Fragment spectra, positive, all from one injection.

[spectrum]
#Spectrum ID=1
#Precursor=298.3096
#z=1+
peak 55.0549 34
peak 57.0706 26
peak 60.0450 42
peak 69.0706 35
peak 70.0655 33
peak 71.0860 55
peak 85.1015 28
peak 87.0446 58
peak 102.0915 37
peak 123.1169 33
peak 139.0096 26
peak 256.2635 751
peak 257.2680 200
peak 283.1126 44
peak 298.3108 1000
Ion C19H40NO+, likely [M+H]+ of C19H39NO; structure open. Class: Fatty Acyls. RT = 5.9 min.
Peak assignments: m/z 298.3108 precursor | m/z 256.2635 C16H34NO+ (loss of C3H6) | m/z 123.1169 C9H15+ | m/z 102.0915 C5H12NO+ | m/z 71.0860 C5H11+ | m/z 70.0655 C4H8N+ | m/z 69.0706 C5H9+ | m/z 60.0450 C2H6NO+ | m/z 55.0549 C4H7+

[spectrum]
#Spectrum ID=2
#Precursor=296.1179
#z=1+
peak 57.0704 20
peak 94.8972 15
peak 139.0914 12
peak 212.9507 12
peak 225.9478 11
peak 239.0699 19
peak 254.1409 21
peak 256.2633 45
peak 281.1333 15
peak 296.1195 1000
No annotation. RT = 5.9 min

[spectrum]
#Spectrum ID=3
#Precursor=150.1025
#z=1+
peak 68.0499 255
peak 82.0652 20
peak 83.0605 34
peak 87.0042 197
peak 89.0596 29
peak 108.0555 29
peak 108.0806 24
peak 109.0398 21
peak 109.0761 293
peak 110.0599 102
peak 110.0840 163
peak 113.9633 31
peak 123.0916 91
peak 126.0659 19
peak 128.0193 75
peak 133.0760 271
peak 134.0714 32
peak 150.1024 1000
Ion formula C8H12N3+; adduct and structure open. RT = 5.9 min.
Peak assignments: m/z 150.1024 precursor | m/z 134.0714 C7H8N3+ (loss of CH4) | m/z 133.0760 C8H9N2+ (loss of NH3) | m/z 123.0916 C7H11N2+ (loss of HCN) | m/z 109.0761 C6H9N2+ (loss of C2H3N) | m/z 108.0806 C7H10N+ (loss of CH2N2) | m/z 108.0555 C5H6N3+ (loss of C3H6) | m/z 83.0605 C4H7N2+ (loss of C4H5N) | m/z 82.0652 C5H8N+ (loss of C3H4N2) | m/z 68.0499 C4H6N+ (loss of C4H6N2)

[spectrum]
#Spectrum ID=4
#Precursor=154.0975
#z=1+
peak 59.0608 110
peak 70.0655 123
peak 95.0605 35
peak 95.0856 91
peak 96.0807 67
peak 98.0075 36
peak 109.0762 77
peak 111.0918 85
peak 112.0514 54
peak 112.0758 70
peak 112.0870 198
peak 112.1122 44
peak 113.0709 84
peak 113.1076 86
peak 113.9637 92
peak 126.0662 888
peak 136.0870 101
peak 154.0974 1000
Ion C7H12N3O+, likely [M+H]+ of C7H11N3O; structure open. RT = 6.0 min.
Peak assignments: m/z 154.0974 precursor | m/z 136.0870 C7H10N3+ (loss of H2O) | m/z 126.0662 C5H8N3O+ (loss of C2H4) | m/z 113.0709 C5H9N2O+ (loss of C2H3N) | m/z 112.0870 C5H10N3+ (loss of C2H2O) | m/z 112.0758 C6H10NO+ (loss of CH2N2) | m/z 112.0514 C4H6N3O+ (loss of C3H6) | m/z 111.0918 C6H11N2+ (loss of HNCO) | m/z 109.0762 C6H9N2+ (loss of CH3NO) | m/z 96.0807 C6H10N+ (loss of CH2N2O) | m/z 70.0655 C4H8N+ (loss of C3H4N2O) | m/z 59.0608 C2H7N2+ (loss of C5H5NO)
Possible structures for C7H11N3O [M+H]+ (probability): N-Acetylhistamine, CC(=O)NCCc1c[nH]cn1: 23% | something else: 77%

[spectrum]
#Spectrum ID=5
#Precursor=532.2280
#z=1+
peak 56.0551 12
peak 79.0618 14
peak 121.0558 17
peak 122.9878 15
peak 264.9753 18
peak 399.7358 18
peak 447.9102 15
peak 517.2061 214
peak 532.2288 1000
Unassigned. RT = 6.0 min

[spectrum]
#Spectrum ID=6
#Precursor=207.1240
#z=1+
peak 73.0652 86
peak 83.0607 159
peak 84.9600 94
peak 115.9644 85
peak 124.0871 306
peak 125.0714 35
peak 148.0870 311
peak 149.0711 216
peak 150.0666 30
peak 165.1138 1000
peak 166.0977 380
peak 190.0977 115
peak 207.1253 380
Ion formula C10H15N4O+; adduct and structure open. RT = 6.0 min.
Peak assignments: m/z 207.1253 precursor | m/z 190.0977 C10H12N3O+ (loss of NH3) | m/z 166.0977 C8H12N3O+ (loss of C2H3N) | m/z 165.1138 C8H13N4+ (loss of C2H2O) | m/z 149.0711 C8H9N2O+ (loss of C2H6N2) | m/z 148.0870 C8H10N3+ (loss of C2H5NO) | m/z 124.0871 C6H10N3+ (loss of C4H5NO) | m/z 83.0607 C4H7N2+ | m/z 73.0652 C4H9O+

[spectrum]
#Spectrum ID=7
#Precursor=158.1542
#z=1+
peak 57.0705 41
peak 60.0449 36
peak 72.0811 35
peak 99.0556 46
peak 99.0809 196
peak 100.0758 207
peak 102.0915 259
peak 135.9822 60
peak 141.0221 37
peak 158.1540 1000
Ion C9H20NO+, likely [M+H]+ of C9H19NO; structure open. RT = 6.1 min.
Peak assignments: m/z 158.1540 precursor | m/z 102.0915 C5H12NO+ (loss of C4H8) | m/z 100.0758 C5H10NO+ (loss of C4H10) | m/z 99.0809 C6H11O+ (loss of C3H9N) | m/z 72.0811 C4H10N+ (loss of C5H10O) | m/z 60.0449 C2H6NO+ (loss of C7H14) | m/z 57.0705 C4H9+
Possible structures for C9H19NO [M+H]+ (probability): N,N-dibutylformamide, CCCCN(C=O)CCCC: 8% | N-heptylacetamide, CCCCCCCNC(C)=O: 5% | 3-methyl-N-propylpentanamide, CCCNC(=O)CC(C)CC: 5% | something else: 82%

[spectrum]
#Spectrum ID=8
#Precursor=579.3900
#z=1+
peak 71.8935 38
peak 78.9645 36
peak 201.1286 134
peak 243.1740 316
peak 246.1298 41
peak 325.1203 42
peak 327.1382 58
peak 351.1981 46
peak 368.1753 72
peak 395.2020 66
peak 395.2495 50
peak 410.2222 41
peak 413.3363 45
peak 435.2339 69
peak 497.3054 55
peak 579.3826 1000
Unassigned. RT = 6.2 min

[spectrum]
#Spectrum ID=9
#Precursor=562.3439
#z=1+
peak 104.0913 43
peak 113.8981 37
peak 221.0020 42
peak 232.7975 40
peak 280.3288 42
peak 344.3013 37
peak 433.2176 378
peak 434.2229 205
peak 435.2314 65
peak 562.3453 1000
No annotation. RT = 6.3 min

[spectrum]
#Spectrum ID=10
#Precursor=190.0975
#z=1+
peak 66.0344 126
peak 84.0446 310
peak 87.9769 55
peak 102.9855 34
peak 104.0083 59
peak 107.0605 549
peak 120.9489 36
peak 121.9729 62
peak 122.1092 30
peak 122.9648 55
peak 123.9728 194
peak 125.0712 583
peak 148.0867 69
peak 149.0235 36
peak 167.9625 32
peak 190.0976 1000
Ion C10H12N3O+, likely [M+H]+ of C10H11N3O; structure open. RT = 6.3 min.
Peak assignments: m/z 190.0976 precursor | m/z 148.0867 C8H10N3+ (loss of C2H2O) | m/z 125.0712 C6H9N2O+ (loss of C4H3N) | m/z 107.0605 C6H7N2+ (loss of C4H5NO) | m/z 84.0446 C4H6NO+ | m/z 66.0344 C4H4N+
Possible structures for C10H11N3O [M+H]+ (probability): Cc1cc(C)n2c(=O)cc(C)nc2n1 (in silico): 20% | something else: 80%

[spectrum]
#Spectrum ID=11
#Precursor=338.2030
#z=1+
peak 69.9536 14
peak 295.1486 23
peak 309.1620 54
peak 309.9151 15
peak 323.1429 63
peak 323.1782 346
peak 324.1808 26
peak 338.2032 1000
No annotation. RT = 6.3 min

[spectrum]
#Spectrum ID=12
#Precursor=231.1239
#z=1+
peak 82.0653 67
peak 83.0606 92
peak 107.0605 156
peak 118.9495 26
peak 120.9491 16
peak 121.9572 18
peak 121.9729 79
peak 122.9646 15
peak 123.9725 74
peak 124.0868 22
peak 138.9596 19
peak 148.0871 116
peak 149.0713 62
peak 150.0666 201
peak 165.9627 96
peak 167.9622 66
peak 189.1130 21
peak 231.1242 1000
Ion C12H15N4O+, likely [M+H]+ of C12H14N4O; structure open. RT = 6.4 min.
Peak assignments: m/z 231.1242 precursor | m/z 189.1130 C10H13N4+ (loss of C2H2O) | m/z 150.0666 C7H8N3O+ (loss of C5H7N) | m/z 149.0713 C8H9N2O+ (loss of C4H6N2) | m/z 148.0871 C8H10N3+ (loss of C4H5NO) | m/z 124.0868 C6H10N3+ | m/z 107.0605 C6H7N2+ | m/z 83.0606 C4H7N2+ | m/z 82.0653 C5H8N+
Possible structures for C12H14N4O [M+H]+ (probability): Cc1cc(-n2c(C)nc(C)cc2=O)nc(C)n1 (in silico): 6% | Cc1cc(N2N=C(C3CC3)CC2=O)nc(C)n1: 4% | something else: 90%

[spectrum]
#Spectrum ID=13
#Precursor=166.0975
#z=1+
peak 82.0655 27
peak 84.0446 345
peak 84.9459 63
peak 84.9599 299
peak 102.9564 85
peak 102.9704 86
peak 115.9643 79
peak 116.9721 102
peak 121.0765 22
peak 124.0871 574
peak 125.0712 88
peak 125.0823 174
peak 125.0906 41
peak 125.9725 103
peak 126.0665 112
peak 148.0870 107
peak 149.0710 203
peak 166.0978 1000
Ion formula C8H12N3O+; adduct and structure open. RT = 6.7 min.
Peak assignments: m/z 166.0978 precursor | m/z 149.0710 C8H9N2O+ (loss of NH3) | m/z 148.0870 C8H10N3+ (loss of H2O) | m/z 126.0665 C5H8N3O+ (loss of C3H4) | m/z 125.0712 C6H9N2O+ (loss of C2H3N) | m/z 124.0871 C6H10N3+ (loss of C2H2O) | m/z 84.0446 C4H6NO+ (loss of C4H6N2) | m/z 82.0655 C5H8N+ (loss of C3H4N2O)

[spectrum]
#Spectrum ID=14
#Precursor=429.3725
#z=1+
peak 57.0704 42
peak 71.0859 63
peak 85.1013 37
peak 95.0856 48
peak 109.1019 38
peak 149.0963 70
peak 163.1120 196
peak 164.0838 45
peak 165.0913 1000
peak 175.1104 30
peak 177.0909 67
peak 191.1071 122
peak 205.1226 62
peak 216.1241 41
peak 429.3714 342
Ion formula C29H49O2+; adduct and structure open. Class: Prenol lipids. RT = 7.0 min.
Peak assignments: m/z 429.3714 precursor | m/z 205.1226 C13H17O2+ | m/z 191.1071 C12H15O2+ | m/z 177.0909 C11H13O2+ | m/z 165.0913 C10H13O2+ | m/z 163.1120 C11H15O+ | m/z 149.0963 C10H13O+ | m/z 95.0856 C7H11+ | m/z 71.0859 C5H11+ | m/z 57.0704 C4H9+
Possible structures for C29H48O2 [M+H]+ (probability): Cc1c(C)c2c(c(C)c1O)CCC(C)(C=CCC(C)CCCC(C)CCCC(C)C)O2: 26% | something else: 74%

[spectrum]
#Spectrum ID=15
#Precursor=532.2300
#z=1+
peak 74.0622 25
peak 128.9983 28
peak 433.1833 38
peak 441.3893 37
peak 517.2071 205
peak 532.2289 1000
No annotation. RT = 7.0 min

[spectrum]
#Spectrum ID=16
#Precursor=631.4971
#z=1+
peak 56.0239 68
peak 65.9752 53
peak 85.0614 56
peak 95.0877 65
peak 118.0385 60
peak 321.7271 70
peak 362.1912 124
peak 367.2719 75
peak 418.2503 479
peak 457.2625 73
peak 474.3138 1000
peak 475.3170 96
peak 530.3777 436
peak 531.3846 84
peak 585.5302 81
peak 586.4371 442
Unassigned. RT = 7.0 min

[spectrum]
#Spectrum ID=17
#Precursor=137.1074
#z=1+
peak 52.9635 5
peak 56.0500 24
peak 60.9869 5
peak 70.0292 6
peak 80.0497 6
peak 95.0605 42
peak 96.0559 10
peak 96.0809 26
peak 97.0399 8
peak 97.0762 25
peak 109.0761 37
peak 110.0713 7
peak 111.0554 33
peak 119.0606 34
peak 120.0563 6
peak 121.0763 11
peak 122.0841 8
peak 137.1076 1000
Ion formula C8H13N2+; adduct and structure open. RT = 7.1 min.
Peak assignments: m/z 137.1076 precursor | m/z 122.0841 C7H10N2+• | m/z 121.0763 C7H9N2+ (loss of CH4) | m/z 109.0761 C6H9N2+ (loss of C2H4) | m/z 97.0762 C5H9N2+ (loss of C3H4) | m/z 96.0809 C6H10N+ (loss of C2H3N) | m/z 95.0605 C5H7N2+ (loss of C3H6) | m/z 80.0497 C5H6N+ (loss of C3H7N) | m/z 56.0500 C3H6N+ (loss of C5H7N)

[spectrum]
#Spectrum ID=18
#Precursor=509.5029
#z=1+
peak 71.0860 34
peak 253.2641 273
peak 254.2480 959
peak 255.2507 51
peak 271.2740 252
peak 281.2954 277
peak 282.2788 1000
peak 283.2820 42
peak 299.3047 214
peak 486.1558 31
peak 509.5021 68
Ion C32H65N2O2+, likely [M+H]+ of C32H64N2O2; structure open. Class: Fatty Acyls. RT = 7.3 min.
Peak assignments: m/z 509.5021 precursor | m/z 299.3047 C18H39N2O+ | m/z 282.2788 C18H36NO+ | m/z 281.2954 C18H37N2+ | m/z 271.2740 C16H35N2O+ | m/z 254.2480 C16H32NO+ | m/z 253.2641 C16H33N2+
Possible structures for C32H64N2O2 [M+H]+ (probability): N-[2-(tetradecanoylamino)ethyl]hexadecanamide, CCCCCCCCCCCCCCCC(=O)NCCNC(=O)CCCCCCCCCCCCC: 50% | something else: 50%

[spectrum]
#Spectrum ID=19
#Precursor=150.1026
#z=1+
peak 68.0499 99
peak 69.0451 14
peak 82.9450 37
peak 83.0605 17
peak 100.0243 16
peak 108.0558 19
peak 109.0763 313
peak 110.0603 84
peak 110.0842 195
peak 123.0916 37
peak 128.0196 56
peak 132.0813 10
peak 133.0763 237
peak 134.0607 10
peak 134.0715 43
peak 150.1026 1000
Ion formula C8H12N3+; adduct and structure open. RT = 7.3 min.
Peak assignments: m/z 150.1026 precursor | m/z 134.0715 C7H8N3+ (loss of CH4) | m/z 133.0763 C8H9N2+ (loss of NH3) | m/z 123.0916 C7H11N2+ (loss of HCN) | m/z 109.0763 C6H9N2+ (loss of C2H3N) | m/z 108.0558 C5H6N3+ (loss of C3H6) | m/z 83.0605 C4H7N2+ (loss of C4H5N) | m/z 69.0451 C3H5N2+ (loss of C5H7N) | m/z 68.0499 C4H6N+ (loss of C4H6N2)

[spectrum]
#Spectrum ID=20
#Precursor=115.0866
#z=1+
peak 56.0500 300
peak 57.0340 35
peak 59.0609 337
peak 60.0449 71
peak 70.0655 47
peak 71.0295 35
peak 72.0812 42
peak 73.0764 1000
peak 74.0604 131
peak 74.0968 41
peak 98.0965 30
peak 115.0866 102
Ion C5H11N2O+, likely [M+H]+ of C5H10N2O; structure open. RT = 7.3 min.
Peak assignments: m/z 115.0866 precursor | m/z 74.0604 C3H8NO+ (loss of C2H3N) | m/z 73.0764 C3H9N2+ (loss of C2H2O) | m/z 72.0812 C4H10N+ (loss of HNCO) | m/z 70.0655 C4H8N+ (loss of CH3NO) | m/z 60.0449 C2H6NO+ (loss of C3H5N) | m/z 59.0609 C2H7N2+ (loss of C3H4O) | m/z 56.0500 C3H6N+ (loss of C2H5NO)
Possible structures for C5H10N2O [M+H]+ (probability): N-(1-aminopropylidene)acetamide, CCC(N)=NC(C)=O: 11% | N-ethanimidoyl-N-methylacetamide, CC(=N)N(C)C(C)=O: 5% | something else: 84%

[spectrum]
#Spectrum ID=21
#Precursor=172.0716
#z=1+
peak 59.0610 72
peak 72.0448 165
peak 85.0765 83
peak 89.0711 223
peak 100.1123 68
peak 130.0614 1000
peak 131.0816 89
Ion C6H10N3O3+, likely [M+H]+ of C6H9N3O3; structure open. RT = 7.3 min.
Peak assignments: m/z 130.0614 C4H8N3O2+ (loss of C2H2O) | m/z 89.0711 C3H9N2O+ (loss of C3HNO2) | m/z 85.0765 C4H9N2+ (loss of C2HNO3) | m/z 72.0448 C3H6NO+ | m/z 59.0610 C2H7N2+
Possible structures for C6H9N3O3 [M+H]+ (probability): CC(=O)NC1CNC(=O)NC1=O (in silico): 9% | N-(4-methyl-2,5-dioxoimidazolidin-4-yl)acetamide, CC(=O)NC1(C)NC(=O)NC1=O: 8% | N-[(2,5-dioxoimidazolidin-4-yl)methyl]acetamide, CC(=O)NCC1NC(=O)NC1=O: 7% | N-(3-methyl-2,5-dioxoimidazolidin-4-yl)acetamide, CC(=O)NC1C(=O)NC(=O)N1C: 5% | something else: 71%

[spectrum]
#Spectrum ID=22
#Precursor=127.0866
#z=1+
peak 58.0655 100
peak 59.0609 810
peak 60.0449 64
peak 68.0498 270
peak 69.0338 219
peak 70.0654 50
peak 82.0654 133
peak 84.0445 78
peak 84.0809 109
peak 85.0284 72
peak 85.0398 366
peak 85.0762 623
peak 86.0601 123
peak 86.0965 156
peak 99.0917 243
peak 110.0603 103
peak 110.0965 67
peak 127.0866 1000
Ion C6H11N2O+, likely [M+H]+ of C6H10N2O; structure open. RT = 7.4 min.
Peak assignments: m/z 127.0866 precursor | m/z 110.0603 C6H8NO+ (loss of NH3) | m/z 99.0917 C5H11N2+ (loss of CO) | m/z 86.0601 C4H8NO+ (loss of C2H3N) | m/z 85.0762 C4H9N2+ (loss of C2H2O) | m/z 85.0398 C3H5N2O+ (loss of C3H6) | m/z 84.0809 C5H10N+ (loss of HNCO) | m/z 84.0445 C4H6NO+ (loss of C2H5N) | m/z 82.0654 C5H8N+ (loss of CH3NO) | m/z 70.0654 C4H8N+ (loss of C2H3NO) | m/z 69.0338 C4H5O+ (loss of C2H6N2) | m/z 68.0498 C4H6N+ (loss of C2H5NO) | m/z 60.0449 C2H6NO+ (loss of C4H5N) | m/z 59.0609 C2H7N2+ (loss of C4H4O) | m/z 58.0655 C3H8N+ (loss of C3H3NO)
Possible structures for C6H10N2O [M+H]+ (probability): 2,4-dimethyl-4,5-dihydro-1H-pyrimidin-6-one, CC1=NC(C)CC(=O)N1: 45% | 2-methyl-1,4,5,6-tetrahydro-1,3-diazepin-7-one, CC1=NCCCC(=O)N1: 6% | something else: 49%

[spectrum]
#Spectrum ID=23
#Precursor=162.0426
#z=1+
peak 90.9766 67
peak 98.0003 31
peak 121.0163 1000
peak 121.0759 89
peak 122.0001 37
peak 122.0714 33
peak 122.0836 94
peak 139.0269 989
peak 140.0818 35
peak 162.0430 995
No annotation. RT = 7.5 min

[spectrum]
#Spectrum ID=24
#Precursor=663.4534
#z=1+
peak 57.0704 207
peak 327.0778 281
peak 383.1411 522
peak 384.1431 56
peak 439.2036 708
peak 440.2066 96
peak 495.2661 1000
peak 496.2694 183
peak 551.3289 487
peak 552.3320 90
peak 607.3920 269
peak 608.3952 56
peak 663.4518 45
Level 2: Tris(2,4-di-tert-butylphenyl)phosphate | C42H63O4P | [M+H]+ | CC(C)(C)c1ccc(OP(=O)(Oc2ccc(C(C)(C)C)cc2C(C)(C)C)Oc2ccc(C(C)(C)C)cc2C(C)(C)C)c(C(C)(C)C)c1. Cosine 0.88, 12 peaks. RT = 7.5 min.
Peak assignments: m/z 663.4518 precursor | m/z 607.3920 C38H56O4P+ (loss of C4H8) | m/z 551.3289 C34H48O4P+ | m/z 495.2661 C30H40O4P+ | m/z 439.2036 C26H32O4P+ | m/z 383.1411 C22H24O4P+ | m/z 327.0778 C18H16O4P+

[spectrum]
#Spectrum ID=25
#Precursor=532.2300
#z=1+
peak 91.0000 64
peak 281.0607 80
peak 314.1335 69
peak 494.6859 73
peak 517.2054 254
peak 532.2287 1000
Not annotated. RT = 7.6 min

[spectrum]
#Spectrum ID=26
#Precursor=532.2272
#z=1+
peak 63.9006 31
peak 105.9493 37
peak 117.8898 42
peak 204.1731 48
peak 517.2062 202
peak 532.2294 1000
No confident match or formula. RT = 7.8 min

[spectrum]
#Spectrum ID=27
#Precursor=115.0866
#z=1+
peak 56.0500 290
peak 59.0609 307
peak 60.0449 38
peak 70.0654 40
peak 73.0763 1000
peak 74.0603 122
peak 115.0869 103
Ion C5H11N2O+, likely [M+H]+ of C5H10N2O; structure open. RT = 7.9 min.
Peak assignments: m/z 115.0869 precursor | m/z 74.0603 C3H8NO+ (loss of C2H3N) | m/z 73.0763 C3H9N2+ (loss of C2H2O) | m/z 70.0654 C4H8N+ (loss of CH3NO) | m/z 59.0609 C2H7N2+ (loss of C3H4O) | m/z 56.0500 C3H6N+ (loss of C2H5NO)
Possible structures for C5H10N2O [M+H]+ (probability): N-(1-aminopropylidene)acetamide, CCC(N)=NC(C)=O: 5% | N-ethanimidoyl-N-methylacetamide, CC(=N)N(C)C(C)=O: 5% | something else: 90%

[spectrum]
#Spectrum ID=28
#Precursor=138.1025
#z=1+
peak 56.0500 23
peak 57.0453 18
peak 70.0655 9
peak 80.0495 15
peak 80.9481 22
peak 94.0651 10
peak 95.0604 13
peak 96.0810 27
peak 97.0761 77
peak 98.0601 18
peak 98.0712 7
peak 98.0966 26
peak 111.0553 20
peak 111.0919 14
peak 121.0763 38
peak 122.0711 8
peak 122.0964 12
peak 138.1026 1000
Ion formula C7H12N3+; adduct and structure open. RT = 7.9 min.
Peak assignments: m/z 138.1026 precursor | m/z 122.0711 C6H8N3+ (loss of CH4) | m/z 121.0763 C7H9N2+ (loss of NH3) | m/z 111.0919 C6H11N2+ (loss of HCN) | m/z 98.0966 C6H12N+ (loss of CN2) | m/z 98.0712 C4H8N3+ (loss of C3H4) | m/z 97.0761 C5H9N2+ (loss of C2H3N) | m/z 96.0810 C6H10N+ (loss of CH2N2) | m/z 95.0604 C5H7N2+ (loss of C2H5N) | m/z 94.0651 C6H8N+ (loss of CH4N2) | m/z 80.0495 C5H6N+ (loss of C2H6N2) | m/z 70.0655 C4H8N+ (loss of C3H4N2) | m/z 57.0453 C2H5N2+ (loss of C5H7N) | m/z 56.0500 C3H6N+ (loss of C4H6N2)

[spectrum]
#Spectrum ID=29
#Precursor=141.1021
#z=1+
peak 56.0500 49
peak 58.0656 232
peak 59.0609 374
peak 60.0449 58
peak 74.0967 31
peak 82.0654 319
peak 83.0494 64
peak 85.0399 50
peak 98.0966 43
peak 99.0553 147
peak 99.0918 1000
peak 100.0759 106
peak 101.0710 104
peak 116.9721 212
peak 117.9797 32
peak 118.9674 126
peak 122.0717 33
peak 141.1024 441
Ion C7H13N2O+, likely [M+H]+ of C7H12N2O; structure open. RT = 7.9 min.
Peak assignments: m/z 141.1024 precursor | m/z 101.0710 C4H9N2O+ (loss of C3H4) | m/z 100.0759 C5H10NO+ (loss of C2H3N) | m/z 99.0918 C5H11N2+ (loss of C2H2O) | m/z 99.0553 C4H7N2O+ (loss of C3H6) | m/z 98.0966 C6H12N+ (loss of HNCO) | m/z 85.0399 C3H5N2O+ (loss of C4H8) | m/z 83.0494 C5H7O+ (loss of C2H6N2) | m/z 82.0654 C5H8N+ (loss of C2H5NO) | m/z 60.0449 C2H6NO+ (loss of C5H7N) | m/z 59.0609 C2H7N2+ (loss of C5H6O) | m/z 58.0656 C3H8N+ (loss of C4H5NO) | m/z 56.0500 C3H6N+ (loss of C4H7NO)

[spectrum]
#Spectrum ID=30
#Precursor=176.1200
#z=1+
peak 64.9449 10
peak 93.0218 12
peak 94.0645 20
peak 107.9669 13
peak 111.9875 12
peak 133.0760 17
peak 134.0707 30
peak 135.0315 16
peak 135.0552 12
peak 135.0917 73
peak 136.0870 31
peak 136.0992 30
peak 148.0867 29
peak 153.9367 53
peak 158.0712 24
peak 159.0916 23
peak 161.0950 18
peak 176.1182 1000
Ion formula C10H14N3+; adduct and structure open. RT = 8.0 min.
Peak assignments: m/z 176.1182 precursor | m/z 161.0950 C9H11N3+• | m/z 159.0916 C10H11N2+ (loss of NH3) | m/z 148.0867 C8H10N3+ (loss of C2H4) | m/z 136.0992 C8H12N2+• | m/z 136.0870 C7H10N3+ (loss of C3H4) | m/z 135.0917 C8H11N2+ (loss of C2H3N) | m/z 134.0707 C7H8N3+ (loss of C3H6) | m/z 133.0760 C8H9N2+ (loss of C2H5N) | m/z 94.0645 C6H8N+ (loss of C4H6N2)

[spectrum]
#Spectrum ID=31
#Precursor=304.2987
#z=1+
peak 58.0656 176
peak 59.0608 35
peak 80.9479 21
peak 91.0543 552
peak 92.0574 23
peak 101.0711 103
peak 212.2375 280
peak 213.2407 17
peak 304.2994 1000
[M]+ of C21H38N: Benzododecinium, CCCCCCCCCCCC[N+](C)(C)Cc1ccccc1, or an isomer much like it. RT = 8.2 min.
Peak assignments: m/z 304.2994 precursor | m/z 212.2375 C14H30N+ (loss of C7H8) | m/z 91.0543 C7H7+ | m/z 58.0656 C3H8N+
Possible structures for C21H38N [M]+ (probability): Benzododecinium, CCCCCCCCCCCC[N+](C)(C)Cc1ccccc1: 48% | something else: 52%

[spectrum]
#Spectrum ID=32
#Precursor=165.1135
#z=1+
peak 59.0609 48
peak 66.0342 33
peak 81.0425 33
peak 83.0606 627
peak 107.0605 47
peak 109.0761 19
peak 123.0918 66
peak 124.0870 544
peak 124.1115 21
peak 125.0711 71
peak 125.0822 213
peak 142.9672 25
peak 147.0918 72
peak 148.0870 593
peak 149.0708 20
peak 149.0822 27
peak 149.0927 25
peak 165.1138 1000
Ion formula C8H13N4+; adduct and structure open. RT = 8.2 min.
Peak assignments: m/z 165.1138 precursor | m/z 149.0822 C7H9N4+ (loss of CH4) | m/z 148.0870 C8H10N3+ (loss of NH3) | m/z 125.0822 C5H9N4+ (loss of C3H4) | m/z 124.0870 C6H10N3+ (loss of C2H3N) | m/z 123.0918 C7H11N2+ (loss of CH2N2) | m/z 107.0605 C6H7N2+ (loss of C2H6N2) | m/z 83.0606 C4H7N2+ (loss of C4H6N2) | m/z 66.0342 C4H4N+ (loss of C4H9N3) | m/z 59.0609 C2H7N2+

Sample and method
Source given for the study: environmental samples
Acquired on: Q Exactive
Preparation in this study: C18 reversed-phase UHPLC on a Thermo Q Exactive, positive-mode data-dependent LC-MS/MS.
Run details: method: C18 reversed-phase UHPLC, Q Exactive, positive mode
Title: EMP 500 Metabolomics
Tags: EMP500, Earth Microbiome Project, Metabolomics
